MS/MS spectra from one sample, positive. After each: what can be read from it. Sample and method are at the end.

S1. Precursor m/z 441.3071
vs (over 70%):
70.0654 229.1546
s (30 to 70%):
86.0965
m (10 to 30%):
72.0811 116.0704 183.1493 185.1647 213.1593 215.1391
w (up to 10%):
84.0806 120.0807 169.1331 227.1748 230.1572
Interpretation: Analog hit: diprotin A | CCC(C)C(N)C(=O)N1CCCC1C(=O)NC(C(=O)O)C(C)CC | [M+H]+ | delta +99.0684 | +C5H9NO. So [M+H]+ of C22H40N4O5. The formula is firmer than the structure. Elutes at 2.6 min.
Fragment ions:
70.0654: C4H8N+
72.0811: C4H10N+
84.0806: C5H10N+
86.0965: C5H12N+
116.0704: C5H10NO2+
169.1331: C9H17N2O+
183.1493: C10H19N2O+
185.1647: C10H21N2O+
215.1391: C10H19N2O3+
229.1546: C11H21N2O3+

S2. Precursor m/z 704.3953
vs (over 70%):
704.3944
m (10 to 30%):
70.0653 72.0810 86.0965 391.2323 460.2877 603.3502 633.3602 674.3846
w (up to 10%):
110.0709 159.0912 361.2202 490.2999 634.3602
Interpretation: C32H55N7NaO9+; most likely C32H55N7O9 as [M+Na]+. No structure assigned. Likely class: Polypeptides. This ion alone may not settle the call. Confidence 0.91. Elutes at 2.4 min.
Fragment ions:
70.0653: C4H8N+
72.0810: C4H10N+
86.0965: C5H12N+
110.0709: C5H8N3+
159.0912: C10H11N2+
674.3846: C31H53N7NaO8+ (loss of CH2O)
704.3944: C32H55N7NaO9+ precursor

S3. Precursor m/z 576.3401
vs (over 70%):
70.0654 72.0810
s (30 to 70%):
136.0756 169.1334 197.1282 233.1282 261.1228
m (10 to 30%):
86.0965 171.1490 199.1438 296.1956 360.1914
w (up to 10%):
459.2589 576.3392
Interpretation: C29H46N5O7+; most likely C29H45N5O7 as [M+H]+. No structure assigned. Likely class: Polypeptides. Confidence 0.97. Elutes at 2.5 min.
Fragment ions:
70.0654: C4H8N+
72.0810: C4H10N+
86.0965: C5H12N+
136.0756: C8H10NO+
169.1334: C9H17N2O+
171.1490: C9H19N2O+
197.1282: C10H17N2O2+
199.1438: C10H19N2O2+
233.1282: C13H17N2O2+
261.1228: C14H17N2O3+
296.1956: C15H26N3O3+
360.1914: C19H26N3O4+
459.2589: C24H35N4O5+
576.3392: C29H46N5O7+ precursor
Candidates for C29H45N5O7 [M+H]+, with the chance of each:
CC(C)C(NC(=O)C(NC(=O)C(NC(=O)C1CCCN1C(=O)C(N)Cc1ccc(O)cc1)C(C)C)C(C)C)C(=O)O (in silico): 0.22
not listed: 0.78

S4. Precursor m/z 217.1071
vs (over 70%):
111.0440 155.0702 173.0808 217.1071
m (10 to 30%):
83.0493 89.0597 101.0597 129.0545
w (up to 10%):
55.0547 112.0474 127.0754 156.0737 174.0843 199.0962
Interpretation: The ion is C10H17O5+. Confidence 0.99. Elutes at 2.3 min.
Fragment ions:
55.0547: C4H7+
83.0493: C5H7O+
89.0597: C4H9O2+
101.0597: C5H9O2+
111.0440: C6H7O2+
127.0754: C7H11O2+ (loss of C3H6O3)
129.0545: C6H9O3+ (loss of C4H8O2)
155.0702: C8H11O3+ (loss of C2H6O2)
173.0808: C8H13O4+ (loss of C2H4O)
199.0962: C10H15O4+ (loss of H2O)
217.1071: C10H17O5+ precursor

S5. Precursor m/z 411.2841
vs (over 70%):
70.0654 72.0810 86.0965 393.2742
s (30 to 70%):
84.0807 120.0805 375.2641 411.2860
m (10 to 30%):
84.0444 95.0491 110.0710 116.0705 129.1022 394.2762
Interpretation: Best ion formula, uncertain: C22H39N2O5+. Confidence 0.50. Elutes at 2.3 min.
Fragment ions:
70.0654: C4H8N+
72.0810: C4H10N+
84.0444: C4H6NO+
84.0807: C5H10N+
86.0965: C5H12N+
95.0491: C6H7O+
116.0705: C5H10NO2+
120.0805: C8H10N+
129.1022: C6H13N2O+
375.2641: C22H35N2O3+ (loss of 2 H2O)
393.2742: C22H37N2O4+ (loss of H2O)
411.2860: C22H39N2O5+ precursor

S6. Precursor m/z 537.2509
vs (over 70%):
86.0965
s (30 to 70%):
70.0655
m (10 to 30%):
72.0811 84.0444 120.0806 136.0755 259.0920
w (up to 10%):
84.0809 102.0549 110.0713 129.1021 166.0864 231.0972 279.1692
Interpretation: The ion is C25H37N4O9+. Likely class: Polypeptides. Confidence 0.99. Elutes at 2.5 min.
Fragment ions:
70.0655: C4H8N+
72.0811: C4H10N+
84.0444: C4H6NO+
84.0809: C5H10N+
86.0965: C5H12N+
102.0549: C4H8NO2+
110.0713: C5H8N3+
120.0806: C8H10N+
129.1021: C6H13N2O+
136.0755: C8H10NO+
166.0864: C9H12NO2+
231.0972: C9H15N2O5+
259.0920: C10H15N2O6+
279.1692: C15H23N2O3+

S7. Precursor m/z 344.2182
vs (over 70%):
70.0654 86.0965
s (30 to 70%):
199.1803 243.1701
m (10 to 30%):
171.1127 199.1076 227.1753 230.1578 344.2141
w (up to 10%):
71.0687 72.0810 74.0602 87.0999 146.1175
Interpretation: C16H30N3O5+; most likely C16H29N3O5 as [M+H]+. No structure assigned. Confidence 0.98. Elutes at 2.2 min.
Fragment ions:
70.0654: C4H8N+
72.0810: C4H10N+
74.0602: C3H8NO+
86.0965: C5H12N+
146.1175: C7H16NO2+
171.1127: C8H15N2O2+
199.1076: C9H15N2O3+
199.1803: C11H23N2O+
227.1753: C12H23N2O2+
243.1701: C12H23N2O3+
344.2141: C16H30N3O5+ precursor
Candidates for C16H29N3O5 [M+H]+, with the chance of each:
CCC(C)C(NC(=O)C1CCCN1C(=O)C(N)C(C)O)C(=O)OC (in silico): 0.12
not listed: 0.88

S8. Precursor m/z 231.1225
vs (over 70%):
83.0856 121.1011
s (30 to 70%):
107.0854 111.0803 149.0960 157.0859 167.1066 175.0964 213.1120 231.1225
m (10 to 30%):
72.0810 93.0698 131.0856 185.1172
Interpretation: C11H19O5+; most likely C11H18O5 as [M+H]+. No structure assigned. Confidence 0.83. Elutes at 2.2 min.
Fragment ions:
83.0856: C6H11+
93.0698: C7H9+
107.0854: C8H11+
111.0803: C7H11O+
121.1011: C9H13+
131.0856: C10H11+
149.0960: C10H13O+ (loss of CH6O4)
157.0859: C8H13O3+ (loss of C3H6O2)
167.1066: C10H15O2+ (loss of CH2O2 + H2O)
175.0964: C8H15O4+ (loss of C3H4O)
185.1172: C10H17O3+ (loss of CH2O2)
213.1120: C11H17O4+ (loss of H2O)
231.1225: C11H19O5+ precursor

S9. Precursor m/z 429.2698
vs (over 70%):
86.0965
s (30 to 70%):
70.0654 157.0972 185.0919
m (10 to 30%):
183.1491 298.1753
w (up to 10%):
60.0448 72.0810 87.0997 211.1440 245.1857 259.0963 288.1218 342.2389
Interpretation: C20H37N4O6+; most likely C20H36N4O6 as [M+H]+. No structure assigned. Confidence 0.95. Elutes at 2.3 min.
Fragment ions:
60.0448: C2H6NO+
70.0654: C4H8N+
72.0810: C4H10N+
86.0965: C5H12N+
157.0972: C7H13N2O2+
183.1491: C10H19N2O+
185.0919: C8H13N2O3+
211.1440: C11H19N2O2+
245.1857: C12H25N2O3+
298.1753: C14H24N3O4+

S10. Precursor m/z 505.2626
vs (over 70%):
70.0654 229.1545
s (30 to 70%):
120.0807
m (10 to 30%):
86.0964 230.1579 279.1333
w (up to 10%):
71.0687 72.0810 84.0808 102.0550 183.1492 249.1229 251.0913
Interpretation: C25H37N4O7+; most likely C25H36N4O7 as [M+H]+. No structure assigned. Confidence 0.93. Elutes at 2.5 min.
Fragment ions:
70.0654: C4H8N+
72.0810: C4H10N+
84.0808: C5H10N+
86.0964: C5H12N+
120.0807: C8H10N+
229.1545: C11H21N2O3+
249.1229: C13H17N2O3+
279.1333: C14H19N2O4+

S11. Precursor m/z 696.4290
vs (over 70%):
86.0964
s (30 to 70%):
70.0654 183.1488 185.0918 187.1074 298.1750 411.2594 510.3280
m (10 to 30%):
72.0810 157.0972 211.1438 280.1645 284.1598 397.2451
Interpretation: C33H58N7O9+; most likely C33H57N7O9 as [M+H]+. No structure assigned. Likely class: Polypeptides. Confidence 0.99. Elutes at 2.6 min.
Fragment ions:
70.0654: C4H8N+
72.0810: C4H10N+
86.0964: C5H12N+
157.0972: C7H13N2O2+
183.1488: C10H19N2O+
185.0918: C8H13N2O3+
187.1074: C8H15N2O3+
211.1438: C11H19N2O2+
280.1645: C14H22N3O3+
284.1598: C13H22N3O4+
298.1750: C14H24N3O4+
510.3280: C25H44N5O6+

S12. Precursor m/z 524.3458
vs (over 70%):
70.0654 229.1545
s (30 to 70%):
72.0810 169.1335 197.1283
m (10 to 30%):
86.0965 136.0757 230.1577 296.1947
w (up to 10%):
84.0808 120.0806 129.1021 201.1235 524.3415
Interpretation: C26H46N5O6+; most likely C26H45N5O6 as [M+H]+. No structure assigned. Confidence 0.99. Elutes at 2.6 min.
Fragment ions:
70.0654: C4H8N+
72.0810: C4H10N+
84.0808: C5H10N+
86.0965: C5H12N+
120.0806: C8H10N+
129.1021: C6H13N2O+
136.0757: C8H10NO+
169.1335: C9H17N2O+
197.1283: C10H17N2O2+
201.1235: C9H17N2O3+
229.1545: C11H21N2O3+
524.3415: C26H46N5O6+ precursor

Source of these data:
Species: Mus musculus
MS platform: Q Exactive
Preparation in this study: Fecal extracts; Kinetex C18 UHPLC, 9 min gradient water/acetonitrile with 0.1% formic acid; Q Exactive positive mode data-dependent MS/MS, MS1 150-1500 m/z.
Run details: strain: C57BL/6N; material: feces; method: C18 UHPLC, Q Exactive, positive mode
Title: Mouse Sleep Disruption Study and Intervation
